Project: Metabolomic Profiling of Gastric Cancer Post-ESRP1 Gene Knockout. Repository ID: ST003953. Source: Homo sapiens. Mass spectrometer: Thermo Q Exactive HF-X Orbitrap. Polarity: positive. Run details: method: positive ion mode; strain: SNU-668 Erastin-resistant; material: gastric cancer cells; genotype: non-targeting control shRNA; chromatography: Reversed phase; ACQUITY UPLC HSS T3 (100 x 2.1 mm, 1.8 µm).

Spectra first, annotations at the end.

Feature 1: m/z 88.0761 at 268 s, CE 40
55.055;73
60.045;39 "C2H6NO+ (loss of C2H4)"
69.983;30
70.066;107 "C4H8N+ (loss of H2O)"
70.980;31
71.014;11
72.045;255 "C3H6NO+ (loss of CH4)"
88.076;999 "precursor"
Feature 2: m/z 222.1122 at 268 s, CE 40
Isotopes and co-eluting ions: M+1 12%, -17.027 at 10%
58.066;438 "C3H8N+"
78.961;140
91.054;312 "C7H7+"
118.041;107 "C8H6O+•"
119.049;364 "C8H7O+"
128.019;110
135.043;287 "C8H7O2+ (loss of C4H9NO)"
149.024;109 "C8H5O3+ (loss of C4H11N)"
163.039;170 "C9H7O3+ (loss of C3H9N)"
172.081;111
178.122;255 "C11H16NO+ (loss of CO2)"
198.925;151
200.077;254
222.113;999 "precursor"
Feature 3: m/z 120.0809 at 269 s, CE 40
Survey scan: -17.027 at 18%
65.039;25 "C5H5+ (loss of C3H5N)"
91.054;65 "C7H7+ (loss of CH3N)"
92.059;26
93.070;114 "C7H9+ (loss of HCN)"
103.054;403 "C8H7+ (loss of NH3)"
104.057;27
120.081;999 "precursor"
Feature 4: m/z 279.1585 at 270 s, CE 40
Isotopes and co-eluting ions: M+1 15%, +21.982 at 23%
55.055;30 "C4H7+"
57.070;90 "C4H9+"
67.055;35 "C5H7+"
69.070;39 "C5H9+"
81.070;45 "C6H9+"
83.086;30
95.086;41 "C7H11+"
97.102;29
121.029;30 "C7H5O2+"
149.023;999 "C8H5O3+"
150.026;59
205.084;24
245.226;50
263.236;59
Feature 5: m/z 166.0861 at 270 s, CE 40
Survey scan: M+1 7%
84.960;239
93.070;21 "C7H9+ (loss of C2H3NO2)"
103.054;62 "C8H7+ (loss of CH5NO2)"
120.081;999 "C8H10N+ (loss of CH2O2)"
121.085;71
131.049;31 "C9H7O+ (loss of H2O + NH3)"
149.023;30
166.086;40 "precursor"
Feature 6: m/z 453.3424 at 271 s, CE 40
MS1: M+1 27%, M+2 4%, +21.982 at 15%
69.070;125 "C5H9+"
96.081;317 "C6H10N+"
100.112;134 "C6H14N+"
113.107;179 "C6H13N2+"
114.091;688 "C6H12NO+"
209.164;459 "C12H21N2O+"
210.145;63 "C7H20N3O4+"
226.191;122 "C12H24N3O+"
227.174;68
228.158;115
322.248;259
435.330;297
436.336;75
453.343;999 "precursor"
Feature 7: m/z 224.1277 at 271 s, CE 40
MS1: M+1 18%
58.066;118 "C3H8N+"
79.055;153 "C6H7+"
91.054;104 "C7H7+"
93.070;539 "C7H9+"
116.988;74
119.049;78 "C8H7O+"
121.065;203 "C8H9O+"
162.993;73
165.054;341 "C9H9O3+ (loss of C3H9N)"
190.989;164
200.972;136
218.983;450
219.983;155
224.127;999 "precursor"
Feature 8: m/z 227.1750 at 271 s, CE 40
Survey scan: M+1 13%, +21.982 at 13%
55.055;24 "C4H7+"
69.070;82 "C5H9+"
73.065;11 "C4H9O+"
79.055;48 "C6H7+"
96.081;260 "C6H10N+"
97.064;11 "C6H9O+"
97.084;13
100.112;97 "C6H14N+"
113.107;48 "C6H13N2+"
114.092;192 "C6H12NO+"
115.075;12 "C6H11O2+"
209.165;155 "C12H21N2O+ (loss of H2O)"
210.167;15
227.175;999 "precursor"

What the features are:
1 (88.0761): Composition C4H10NO+; not identified further. Estimated probability 0.92.
Ranked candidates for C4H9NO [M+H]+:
- Isobutyramide, CC(C)C(N)=O (0.34)
- Dimethylacetamide, CC(=O)N(C)C (0.17)
- Butyramide, CCCC(N)=O (0.13)
- 2-amino-2-methylcyclopropan-1-ol, CC1(N)CC1O (0.04)
- butanal oxime, CCCC=NO (0.04)
- none of these (0.28)
2 (222.1122): Composition C12H16NO3+; not identified further. Estimated probability 1.00.
Ranked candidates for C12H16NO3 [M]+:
- C[N+](C)(C)CC(=O)c1ccc(C(=O)O)cc1 (in silico) (0.14)
- C[N+](C)(C)C(C(=O)O)C(=O)c1ccccc1 (in silico) (0.03)
- none of these (0.83)
3 (120.0809): Composition C8H10N+; not identified further.
4 (279.1585): [M+H]+ of Dibutyl phthalate (C16H22O4); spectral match. CCCCOC(=O)c1ccccc1C(=O)OCCCC The spectrum does not separate it from Diisobutyl phthalate (CC(C)COC(=O)c1ccccc1C(=O)OCC(C)C).
5 (166.0861): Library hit: Phenylalanine; C9H11NO2; [M+H]+; NC(Cc1ccccc1)C(=O)O. Belongs to Organic acids and derivatives / Carboxylic acids and derivatives.
6 (453.3424): Composition C24H45N4O4+; not identified further. Likely class: Lactams. Estimated probability 0.99.
7 (224.1277): Composition C12H18NO3+; not identified further.
8 (227.1750): Composition C12H23N2O2+; not identified further.
